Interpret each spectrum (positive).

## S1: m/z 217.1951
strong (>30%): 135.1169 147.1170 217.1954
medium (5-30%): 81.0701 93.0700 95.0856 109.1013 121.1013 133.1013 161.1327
Peaks explained: 161.1327 C12H17+, 147.1170 C11H15+, 135.1169 C10H15+, 121.1013 C9H13+. The ion is C16H25+. tR 368 s.

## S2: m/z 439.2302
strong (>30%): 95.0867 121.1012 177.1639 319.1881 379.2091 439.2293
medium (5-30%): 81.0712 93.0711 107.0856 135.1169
Peaks explained: 379.2091 C19H32NaO6+, 319.1881 C17H28NaO4+. Ion C21H36NaO8+, likely [M+Na]+ of C21H36O8; structure open. Likely class: Carboxylic acids and derivatives. tR 370 s.

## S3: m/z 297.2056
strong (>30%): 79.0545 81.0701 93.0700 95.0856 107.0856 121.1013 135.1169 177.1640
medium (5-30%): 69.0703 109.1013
Main product ions: 121.1013 C9H13+, 107.0856 C8H11+, 95.0856 C7H11+. Formula only (level 4): C17H28O4, [M+H]+. tR 370 s.

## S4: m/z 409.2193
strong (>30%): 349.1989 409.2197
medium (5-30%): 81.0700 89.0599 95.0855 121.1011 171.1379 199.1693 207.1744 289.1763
Assigned ions: 349.1989 C18H30NaO5+, 171.1379 C10H19O2+. Ion C20H34NaO7+, likely [M+Na]+ of C20H34O7; structure open. tR 371 s.

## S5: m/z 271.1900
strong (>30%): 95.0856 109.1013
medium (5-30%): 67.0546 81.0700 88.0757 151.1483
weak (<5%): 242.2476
Fragments: 151.1483 C11H19+, 109.1013 C8H13+, 95.0856 C7H11+, 81.0700 C6H9+. Ion C15H27O4+, likely [M+H]+ of C15H26O4; structure open. tR 374 s.

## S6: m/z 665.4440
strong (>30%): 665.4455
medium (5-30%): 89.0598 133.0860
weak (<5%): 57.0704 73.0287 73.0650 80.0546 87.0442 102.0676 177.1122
Ion C32H66NaO12+, likely [M+Na]+ of C32H66O12; structure open. Likely class: Organooxygen compounds. This ion alone may not settle the call. tR 375 s.

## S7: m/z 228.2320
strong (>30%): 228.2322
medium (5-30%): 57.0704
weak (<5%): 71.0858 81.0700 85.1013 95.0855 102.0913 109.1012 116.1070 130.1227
Assigned ions: 130.1227 C7H16NO+, 116.1070 C6H14NO+, 95.0855 C7H11+, 85.1013 C6H13+, 71.0858 C5H11+, 57.0704 C4H9+. Ion C14H30NO+, likely [M+H]+ of C14H29NO; structure open. Likely class: Fatty Acyls. tR 394 s.
Structure candidates for C14H29NO [M+H]+, most likely first: 43% NN-Dimethyllauramide, CCCCCCCCCCCC(=O)N(C)C | 13% Tetradecanamide, CCCCCCCCCCCCCC(N)=O | 44% something else

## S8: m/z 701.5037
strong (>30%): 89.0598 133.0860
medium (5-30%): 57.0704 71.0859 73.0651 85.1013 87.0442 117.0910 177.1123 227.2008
The ion is C35H73O13+. Likely class: Organooxygen compounds. tR 398 s.

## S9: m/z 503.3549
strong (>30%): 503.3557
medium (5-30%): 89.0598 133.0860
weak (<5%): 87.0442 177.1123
Ion C25H52NaO8+, likely [M+Na]+ of C25H52O8; structure open. Likely class: Organooxygen compounds. This ion alone may not settle the call. tR 402 s.

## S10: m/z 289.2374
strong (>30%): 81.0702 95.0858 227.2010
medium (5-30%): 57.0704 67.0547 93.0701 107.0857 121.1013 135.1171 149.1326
Assigned ions: 227.2010 C14H27O2+, 149.1326 C11H17+, 95.0858 C7H11+, 81.0702 C6H9+. Ion C16H33O4+, likely [M+H]+ of C16H32O4; structure open. Likely class: Fatty Acyls. tR 410 s.
Structure candidates for C16H32O4 [M+H]+, most likely first: 29% Diethylene glycol monolaurate, CCCCCCCCCCCC(=O)OCCOCCO | 71% something else

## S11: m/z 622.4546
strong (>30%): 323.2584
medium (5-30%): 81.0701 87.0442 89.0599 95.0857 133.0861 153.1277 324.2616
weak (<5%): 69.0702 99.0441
Ion C32H64NO10+, likely [M+NH4]+ of C32H60O10; structure open. Likely class: Fatty Acyls. tR 413 s.

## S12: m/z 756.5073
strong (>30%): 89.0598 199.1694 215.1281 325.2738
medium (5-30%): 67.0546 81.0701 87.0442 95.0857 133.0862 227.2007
Main product ions: 325.2738 C20H37O3+, 215.1281 C11H19O4+, 199.1694 C12H23O2+, 89.0598 C4H9O2+, 87.0442 C4H7O2+, 81.0701 C6H9+. Ion C37H74NO14+, likely [M+NH4]+ of C37H70O14; structure open. tR 416 s.

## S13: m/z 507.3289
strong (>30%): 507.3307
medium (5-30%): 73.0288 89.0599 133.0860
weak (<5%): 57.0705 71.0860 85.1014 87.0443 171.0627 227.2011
Ion C27H48NaO7+, likely [M+Na]+ of C27H48O7; structure open. tR 416 s.
Structure candidates for C27H48O7 [M+Na]+, most likely first: 35% CCCCCCC(C)(C)c1ccc(OCCOCCOCCOCCOCCOCCO)cc1 | 6% CCCCCCCCCc1ccc(OCCOCCOCCOCCOCCOCCO)cc1 | 59% something else

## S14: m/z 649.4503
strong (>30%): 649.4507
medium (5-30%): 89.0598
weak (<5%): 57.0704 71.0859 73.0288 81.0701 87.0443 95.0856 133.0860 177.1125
Ion C32H66NaO11+, likely [M+Na]+ of C32H66O11; structure open. Likely class: Organooxygen compounds. This ion alone may not settle the call. tR 421 s.

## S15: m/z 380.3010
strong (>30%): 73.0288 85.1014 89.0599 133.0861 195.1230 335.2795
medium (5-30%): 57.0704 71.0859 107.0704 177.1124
Ion C19H42NO6+, likely [M+NH4]+ of C19H38O6; structure open. Likely class: Carboxylic acids and derivatives. tR 423 s.
Structure candidates for C19H38O6 [M+NH4]+, most likely first: 18% CCCCCCCCCCOCCOCCOCCOCCOC=O (in silico) | 82% something else

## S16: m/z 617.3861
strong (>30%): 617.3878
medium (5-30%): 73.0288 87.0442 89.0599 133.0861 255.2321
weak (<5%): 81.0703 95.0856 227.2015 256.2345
Ion C30H58NaO11+, likely [M+Na]+ of C30H58O11; structure open. Likely class: Fatty Acyls. This ion alone may not settle the call. tR 430 s.

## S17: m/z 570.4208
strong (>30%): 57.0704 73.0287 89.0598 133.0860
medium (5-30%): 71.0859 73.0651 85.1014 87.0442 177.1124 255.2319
Ion C28H60NO10+, likely [M+NH4]+ of C28H56O10; structure open. tR 435 s.
Structure candidates for C28H56O10 [M+NH4]+, most likely first: 25% CCCCCCCCCCCC(=O)OCCOCCOCCOCCOCCOCCOCCOCCO | 75% something else

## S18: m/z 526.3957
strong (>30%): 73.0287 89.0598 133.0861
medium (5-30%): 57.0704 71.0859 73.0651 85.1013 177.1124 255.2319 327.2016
Ion C26H56NO9+, likely [M+NH4]+ of C26H52O9; structure open. Likely class: Carboxylic acids and derivatives. tR 438 s.
Structure candidates for C26H52O9 [M+NH4]+, most likely first: 9% CCCCCCCCCCCOCCOCCOCCOCCOCCOCCOCCOC=O (in silico) | 6% CCCCCCCCCCCC(=O)OCCOCCOCCOCCOCCOCCOCCO | 85% something else

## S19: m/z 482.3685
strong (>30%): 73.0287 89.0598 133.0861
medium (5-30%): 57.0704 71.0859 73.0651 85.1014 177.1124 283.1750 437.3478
Ion C24H52NO8+, likely [M+NH4]+ of C24H48O8; structure open. Likely class: Carboxylic acids and derivatives. tR 441 s.
Structure candidates for C24H48O8 [M+NH4]+, most likely first: 6% CCCCCCCCCCCOCCOCCOCCOCCOCCOCCOC=O (in silico) | 4% CCCCCCCCCCCC(=O)OCCOCCOCCOCCOCCOCCO | 90% something else

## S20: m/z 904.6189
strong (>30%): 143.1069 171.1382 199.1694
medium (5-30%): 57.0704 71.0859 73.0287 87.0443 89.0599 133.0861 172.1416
Assigned ions: 199.1694 C12H23O2+, 171.1382 C10H19O2+, 143.1069 C8H15O2+, 89.0599 C4H9O2+. Ion C44H90NO17+, likely [M+NH4]+ of C44H86O17; structure open. tR 451 s.

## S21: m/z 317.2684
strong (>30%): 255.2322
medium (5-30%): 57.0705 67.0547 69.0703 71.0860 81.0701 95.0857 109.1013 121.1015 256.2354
Assigned ions: 255.2322 C16H31O2+, 95.0857 C7H11+, 81.0701 C6H9+, 57.0705 C4H9+. Ion C18H37O4+, likely [M+H]+ of C18H36O4; structure open. tR 458 s.
Structure candidates for C18H36O4 [M+H]+, most likely first: 26% 2-(2-hydroxyethoxy)ethyl tetradecanoate, CCCCCCCCCCCCCC(=O)OCCOCCO | 74% something else

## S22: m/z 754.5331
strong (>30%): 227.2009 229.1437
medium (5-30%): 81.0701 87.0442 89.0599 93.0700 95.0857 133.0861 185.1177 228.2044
Ion C38H76NO13+, likely [M+NH4]+ of C38H72O13; structure open. tR 466 s.
Structure candidates for C38H72O13 [M+NH4]+, most likely first: 18% CCCCCCCCCCCC(=O)OCCOCCOCCOCCOCCOCCOCCOCCOC(=O)CCCCCCCCC(=O)O (in silico) | 82% something else

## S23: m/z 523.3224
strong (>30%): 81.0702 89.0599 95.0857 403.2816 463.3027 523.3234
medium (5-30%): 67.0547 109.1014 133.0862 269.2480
Peaks explained: 463.3027 C25H44NaO6+, 403.2816 C23H40NaO4+, 95.0857 C7H11+. Ion C27H48NaO8+, likely [M+Na]+ of C27H48O8; structure open. tR 469 s.
Structure candidates for C27H48O8 [M+Na]+, most likely first: 12% 2,3-diacetyloxypropyl 12-acetyloxyoctadecanoate, CCCCCCC(CCCCCCCCCCC(=O)OCC(COC(C)=O)OC(C)=O)OC(C)=O | 88% something else

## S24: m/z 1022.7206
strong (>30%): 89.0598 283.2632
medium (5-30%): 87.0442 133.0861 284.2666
Ion C50H104NO19+, likely [M+NH4]+ of C50H100O19; structure open. tR 476 s.
Structure candidates for C50H100O19 [M+NH4]+, most likely first: 18% CCCCCCCCCCCCCCCC(=O)OCCOCCOCCOCCOCCOCCOCCOCCOCCOCCOCCOCCOCCOCCOCCOCCOCCO (in silico) | 82% something else

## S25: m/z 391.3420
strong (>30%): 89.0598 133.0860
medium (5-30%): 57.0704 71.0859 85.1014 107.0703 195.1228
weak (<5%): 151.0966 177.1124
The ion is C22H47O5+. Likely class: Organooxygen compounds. tR 477 s.

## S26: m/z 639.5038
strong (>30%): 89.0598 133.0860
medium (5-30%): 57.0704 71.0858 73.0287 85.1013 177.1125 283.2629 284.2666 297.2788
Ion C34H71O10+, likely [M+H]+ of C34H70O10; structure open. Likely class: Organooxygen compounds. tR 513 s.
Structure candidates for C34H70O10 [M+H]+, most likely first: 53% CCCCCCCCCCCCCCCCOCCOCCOCCOCCOCCOCCOCCOCCOCCO | 47% something else

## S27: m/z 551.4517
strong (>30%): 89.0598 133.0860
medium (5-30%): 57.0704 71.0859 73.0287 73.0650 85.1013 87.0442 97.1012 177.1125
Ion C30H63O8+, likely [M+H]+ of C30H62O8; structure open. Likely class: Organooxygen compounds. tR 517 s.
Structure candidates for C30H62O8 [M+H]+, most likely first: 30% CCCCCCCCCCCCCCCCOCCOCCOCCOCCOCCOCCOCCO | 70% something else

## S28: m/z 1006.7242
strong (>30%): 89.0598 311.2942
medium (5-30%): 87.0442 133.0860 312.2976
Ion C50H104NO18+, likely [M+NH4]+ of C50H100O18; structure open. tR 517 s.
Structure candidates for C50H100O18 [M+NH4]+, most likely first: 21% CCCCCCCCCCCCCCCCCC(=O)OCCOCCOCCOCCOCCOCCOCCOCCOCCOCCOCCOCCOCCOCCOCCOCCO (in silico) | 79% something else

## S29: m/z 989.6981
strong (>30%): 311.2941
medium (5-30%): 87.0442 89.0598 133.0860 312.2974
The ion is C50H101O18+. This ion alone may not settle the call. tR 518 s.

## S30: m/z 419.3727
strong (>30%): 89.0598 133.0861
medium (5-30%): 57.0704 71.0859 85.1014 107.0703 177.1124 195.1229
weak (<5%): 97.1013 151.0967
Fragments: 195.1229 C8H19O5+, 85.1014 C6H13+, 71.0859 C5H11+, 57.0704 C4H9+. Ion C24H51O5+, likely [M+H]+ of C24H50O5; structure open. Likely class: Organooxygen compounds. tR 521 s.
Structure candidates for C24H50O5 [M+H]+, most likely first: 49% 2-[2-[2-(2-hexadecoxyethoxy)ethoxy]ethoxy]ethanol, CCCCCCCCCCCCCCCCOCCOCCOCCOCCO | 51% something else

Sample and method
MS platform: Q Exactive
Study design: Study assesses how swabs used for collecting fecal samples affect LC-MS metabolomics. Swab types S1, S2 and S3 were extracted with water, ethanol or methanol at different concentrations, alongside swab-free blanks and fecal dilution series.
Run type: blank
Method: C18 RP-UHPLC Q Exactive positive
Dataset: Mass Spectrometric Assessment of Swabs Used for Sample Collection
